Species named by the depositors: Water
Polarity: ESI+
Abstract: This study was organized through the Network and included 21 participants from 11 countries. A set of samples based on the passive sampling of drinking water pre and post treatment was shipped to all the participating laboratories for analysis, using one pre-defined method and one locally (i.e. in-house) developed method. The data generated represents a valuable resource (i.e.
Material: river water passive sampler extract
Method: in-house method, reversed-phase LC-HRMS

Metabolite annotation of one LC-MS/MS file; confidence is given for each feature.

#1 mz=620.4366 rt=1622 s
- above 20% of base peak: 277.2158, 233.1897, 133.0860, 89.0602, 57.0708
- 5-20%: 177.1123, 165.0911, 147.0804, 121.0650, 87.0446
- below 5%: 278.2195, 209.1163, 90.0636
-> Ion C32H62NO10+, likely [M+NH4]+ of C32H58O10; structure open. Estimated probability 0.98.
Candidates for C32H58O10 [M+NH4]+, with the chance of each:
- Igepal CA, CC(C)(C)CC(C)(C)c1ccc(OCCOCCOCCOCCOCCOCCOCCOCCOCCO)cc1: 48%
- CCCCCCCCc1ccc(OCCOCCOCCOCCOCCOCCOCCOCCOCCO)cc1: 10%
- none of these: 42%
Peak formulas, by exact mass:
- 277.2158 C18H29O2+
- 233.1897 C16H25O+
- 177.1123 C8H17O4+
- 165.0911 C10H13O2+
- 147.0804 C10H11O+
- 133.0860 C6H13O3+
- 121.0650 C8H9O+
- 89.0602 C4H9O2+
- 87.0446 C4H7O2+
- 57.0708 C4H9+

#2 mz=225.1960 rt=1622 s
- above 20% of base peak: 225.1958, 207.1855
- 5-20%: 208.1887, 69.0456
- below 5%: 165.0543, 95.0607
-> Ion C13H25N2O+, likely [M+H]+ of C13H24N2O; structure open. Estimated probability 0.96.
Candidates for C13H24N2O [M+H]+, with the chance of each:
- 1-(1H-imidazol-2-yl)decan-1-ol, CCCCCCCCCC(O)c1ncc[nH]1: 36%
- 1-(1H-imidazol-2-yl)decan-2-ol, CCCCCCCCC(O)Cc1ncc[nH]1: 12%
- CCCCCCCCCC(O)c1cnc[nH]1 (in silico): 4%
- none of these: 48%
Peak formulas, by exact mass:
- 225.1958 precursor
- 207.1855 C13H23N2+ (loss of H2O)
- 95.0607 C5H7N2+ (loss of C8H18O)
- 69.0456 C3H5N2+ (loss of C10H20O)

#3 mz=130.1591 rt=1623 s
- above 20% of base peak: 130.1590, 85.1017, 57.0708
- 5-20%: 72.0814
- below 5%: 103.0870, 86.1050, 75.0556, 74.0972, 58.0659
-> The ion is C8H20N+. Likely class: Organonitrogen compounds. Estimated probability 0.97.
Peak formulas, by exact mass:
- 130.1590 precursor
- 85.1017 C6H13+ (loss of C2H7N)
- 74.0972 C4H12N+ (loss of C4H8)
- 72.0814 C4H10N+ (loss of C4H10)
- 58.0659 C3H8N+ (loss of C5H12)
- 57.0708 C4H9+ (loss of C4H11N)

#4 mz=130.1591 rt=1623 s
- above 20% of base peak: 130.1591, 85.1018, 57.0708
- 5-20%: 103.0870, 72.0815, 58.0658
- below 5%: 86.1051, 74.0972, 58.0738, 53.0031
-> The ion is C8H20N+. Likely class: Organonitrogen compounds. Estimated probability 0.97.
Peak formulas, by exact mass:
- 130.1591 precursor
- 85.1018 C6H13+ (loss of C2H7N)
- 72.0815 C4H10N+ (loss of C4H10)
- 58.0658 C3H8N+ (loss of C5H12)
- 57.0708 C4H9+ (loss of C4H11N)

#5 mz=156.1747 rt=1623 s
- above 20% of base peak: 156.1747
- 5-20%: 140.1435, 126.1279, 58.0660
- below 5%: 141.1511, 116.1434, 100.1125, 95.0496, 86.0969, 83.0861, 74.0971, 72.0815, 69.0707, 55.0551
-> The ion is C10H22N+. Estimated probability 1.00.
Candidates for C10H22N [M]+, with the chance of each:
- 1,1,4,4-tetramethylazepan-1-ium, CC1(C)CCC[N+](C)(C)CC1: 10%
- 1,1,2,2,3,3-hexamethylpyrrolidin-1-ium, CC1(C)CC[N+](C)(C)C1(C)C: 4%
- none of these: 86%
Peak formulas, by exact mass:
- 156.1747 precursor
- 140.1435 C9H18N+ (loss of CH4)
- 126.1279 C8H16N+ (loss of C2H6)
- 116.1434 C7H18N+ (loss of C3H4)
- 100.1125 C6H14N+ (loss of C4H8)
- 86.0969 C5H12N+ (loss of C5H10)
- 83.0861 C6H11+ (loss of C4H11N)
- 74.0971 C4H12N+ (loss of C6H10)
- 72.0815 C4H10N+ (loss of C6H12)
- 69.0707 C5H9+ (loss of C5H13N)
- 58.0660 C3H8N+ (loss of C7H14)
- 55.0551 C4H7+ (loss of C6H15N)

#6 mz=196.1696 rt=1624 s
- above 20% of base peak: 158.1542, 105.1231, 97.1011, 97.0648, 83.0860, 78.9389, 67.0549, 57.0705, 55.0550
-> The ion is C12H22NO+. Estimated probability 0.97.
Candidates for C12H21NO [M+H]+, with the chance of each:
- N-prop-2-ynylnonanamide, C#CCNC(=O)CCCCCCCC: 10%
- none of these: 90%
Peak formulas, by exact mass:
- 158.1542 C9H20NO+ (loss of C3H2)
- 97.1011 C7H13+ (loss of C5H9NO)
- 97.0648 C6H9O+ (loss of C6H13N)
- 83.0860 C6H11+ (loss of C6H11NO)
- 67.0549 C5H7+ (loss of C7H15NO)
- 57.0705 C4H9+ (loss of C8H13NO)
- 55.0550 C4H7+ (loss of C8H15NO)

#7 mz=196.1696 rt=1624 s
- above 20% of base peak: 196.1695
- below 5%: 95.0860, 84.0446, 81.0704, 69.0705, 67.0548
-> The ion is C12H22NO+. Estimated probability 1.00.
Peak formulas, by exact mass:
- 196.1695 precursor
- 95.0860 C7H11+ (loss of C5H11NO)
- 84.0446 C4H6NO+ (loss of C8H16)
- 81.0704 C6H9+ (loss of C6H13NO)
- 69.0705 C5H9+ (loss of C7H13NO)
- 67.0548 C5H7+ (loss of C7H15NO)

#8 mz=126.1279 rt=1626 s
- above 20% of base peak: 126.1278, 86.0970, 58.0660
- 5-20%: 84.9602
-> The ion is C8H16N+. Possibly formed in the source. Estimated probability 0.98.
Peak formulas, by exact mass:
- 126.1278 precursor
- 86.0970 C5H12N+ (loss of C3H4)
- 58.0660 C3H8N+ (loss of C5H8)
